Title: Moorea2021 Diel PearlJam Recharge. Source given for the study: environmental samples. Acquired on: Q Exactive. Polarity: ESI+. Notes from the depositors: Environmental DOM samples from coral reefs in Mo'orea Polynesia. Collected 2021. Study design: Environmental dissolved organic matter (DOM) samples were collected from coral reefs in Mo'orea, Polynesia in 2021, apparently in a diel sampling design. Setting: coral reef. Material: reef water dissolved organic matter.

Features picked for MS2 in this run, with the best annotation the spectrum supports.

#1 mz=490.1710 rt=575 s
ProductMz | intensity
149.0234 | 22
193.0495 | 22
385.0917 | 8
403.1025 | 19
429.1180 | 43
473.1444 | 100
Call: Peaks explained: 473.1444 C24H25O10+, 429.1180 C22H21O9+, 149.0234 C8H5O3+. Likely formula C24H24O10 ([M+NH4]+, ion C24H28NO10+). Class: Carboxylic acids and derivatives.
Structure candidates for C24H24O10 [M+NH4]+, most likely first: O=C1OCCOCCOC(=O)c2ccc(cc2)C(=O)OCCOCCOC(=O)c2ccc1cc2 (0.22); O=C1OCCOCCOC(=O)c2cccc(c2)C(=O)OCCOCCOC(=O)c2cccc1c2 (0.13); O=C1OCCOCCOC(=O)c2ccccc2C(=O)OCCOCCOC(=O)c2ccccc21 (0.05); something else (0.60)

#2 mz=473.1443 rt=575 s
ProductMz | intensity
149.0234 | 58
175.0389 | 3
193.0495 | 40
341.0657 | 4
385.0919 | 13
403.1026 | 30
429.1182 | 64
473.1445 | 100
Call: Fragments: 429.1182 C22H21O9+, 403.1026 C20H19O9+, 193.0495 C10H9O4+, 149.0234 C8H5O3+. Ion formula C24H25O10+; adduct and structure open.

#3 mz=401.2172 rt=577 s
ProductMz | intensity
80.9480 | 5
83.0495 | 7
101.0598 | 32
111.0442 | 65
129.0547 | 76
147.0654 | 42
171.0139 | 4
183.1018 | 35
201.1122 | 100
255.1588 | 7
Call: Ion formula C20H33O8+; adduct and structure open. Class: Carboxylic acids and derivatives.

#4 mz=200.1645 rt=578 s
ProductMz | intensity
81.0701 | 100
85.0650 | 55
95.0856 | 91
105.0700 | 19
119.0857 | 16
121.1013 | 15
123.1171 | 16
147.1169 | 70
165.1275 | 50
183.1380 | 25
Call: Assigned ions: 95.0856 C7H11+, 81.0701 C6H9+. Ion formula C11H22NO2+; adduct and structure open.

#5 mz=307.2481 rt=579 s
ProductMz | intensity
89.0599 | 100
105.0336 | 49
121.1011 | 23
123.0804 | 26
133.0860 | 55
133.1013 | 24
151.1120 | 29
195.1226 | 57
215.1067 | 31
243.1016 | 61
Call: Likely formula C16H34O5 ([M+H]+, ion C16H35O5+). Class: Organooxygen compounds.
Structure candidates for C16H34O5 [M+H]+, most likely first: CCCCCCCCOCCOCCOCCOCCO (0.21); something else (0.79)

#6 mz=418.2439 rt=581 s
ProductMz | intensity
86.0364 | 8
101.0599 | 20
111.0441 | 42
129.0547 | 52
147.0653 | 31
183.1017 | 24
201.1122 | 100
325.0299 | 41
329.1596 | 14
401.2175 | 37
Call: Peaks explained: 201.1122 C10H17O4+, 129.0547 C6H9O3+, 111.0441 C6H7O2+. Ion formula C20H36NO8+; adduct and structure open.

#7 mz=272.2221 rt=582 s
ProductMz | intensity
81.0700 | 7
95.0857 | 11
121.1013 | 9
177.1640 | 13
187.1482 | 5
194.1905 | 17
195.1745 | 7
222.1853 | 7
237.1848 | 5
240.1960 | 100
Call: Fragments: 240.1960 C14H26NO2+, 194.1905 C13H24N+, 177.1640 C13H21+, 95.0857 C7H11+. Ion formula C15H30NO3+; adduct and structure open.

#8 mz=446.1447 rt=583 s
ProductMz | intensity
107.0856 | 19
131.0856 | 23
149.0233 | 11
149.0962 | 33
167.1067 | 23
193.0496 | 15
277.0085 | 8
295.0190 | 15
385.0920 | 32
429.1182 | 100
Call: Tentative composition C22H24NO9+.
Structure candidates for C22H20O9 [M+NH4]+, most likely first: O=C1OCCOCCOC(=O)c2ccc(cc2)C(=O)OCCOC(=O)c2ccc1cc2 (0.21); O=C1OCCOCCOC(=O)c2cccc(c2)C(=O)OCCOC(=O)c2cccc1c2 (0.08); O=C1OCCOCCOC(=O)c2ccccc2C(=O)OCCOC(=O)c2ccccc21 (0.03); something else (0.68)

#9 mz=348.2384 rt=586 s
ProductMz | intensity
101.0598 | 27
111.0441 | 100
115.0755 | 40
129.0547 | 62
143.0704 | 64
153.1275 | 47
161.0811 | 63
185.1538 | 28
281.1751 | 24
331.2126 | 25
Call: Likely formula C17H30O6 ([M+NH4]+, ion C17H34NO6+). Class: Fatty Acyls.

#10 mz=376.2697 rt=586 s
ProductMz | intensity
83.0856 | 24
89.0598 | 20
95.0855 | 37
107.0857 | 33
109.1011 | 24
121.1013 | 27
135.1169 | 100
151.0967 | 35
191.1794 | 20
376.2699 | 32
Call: Fragment formulas: 151.0967 C6H15O4+, 135.1169 C10H15+, 95.0855 C7H11+. Ion formula C19H38NO6+; adduct and structure open.

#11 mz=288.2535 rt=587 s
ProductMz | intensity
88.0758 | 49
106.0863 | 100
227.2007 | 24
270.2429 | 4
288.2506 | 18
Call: Main product ions: 227.2007 C14H27O2+, 106.0863 C4H12NO2+, 88.0758 C4H10NO+. Lauryl diethanolamide, CCCCCCCCCCCC(=O)N(CCO)CCO or a close isomer (C16H33NO3, [M+H]+). Class: Fatty Acyls.

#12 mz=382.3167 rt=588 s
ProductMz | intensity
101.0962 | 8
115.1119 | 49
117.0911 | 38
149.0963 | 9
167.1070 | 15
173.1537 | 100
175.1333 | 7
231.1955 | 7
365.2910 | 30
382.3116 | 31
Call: Likely formula C19H40O6 ([M+NH4]+, ion C19H44NO6+). Class: Organooxygen compounds.
Structure candidates for C19H40O6 [M+NH4]+, most likely first: 5,8,11,14-tetramethyl-4,7,10,13,16-pentaoxaicosan-2-ol, CCCCOCC(C)OCC(C)OCC(C)OCC(C)OCC(C)O (0.47); CCCCOC(C)COC(C)COC(C)COC(C)COC(C)CO (0.11); CC(C)COC(C)COC(C)COC(C)COC(C)COC(C)CO (0.09); something else (0.33)
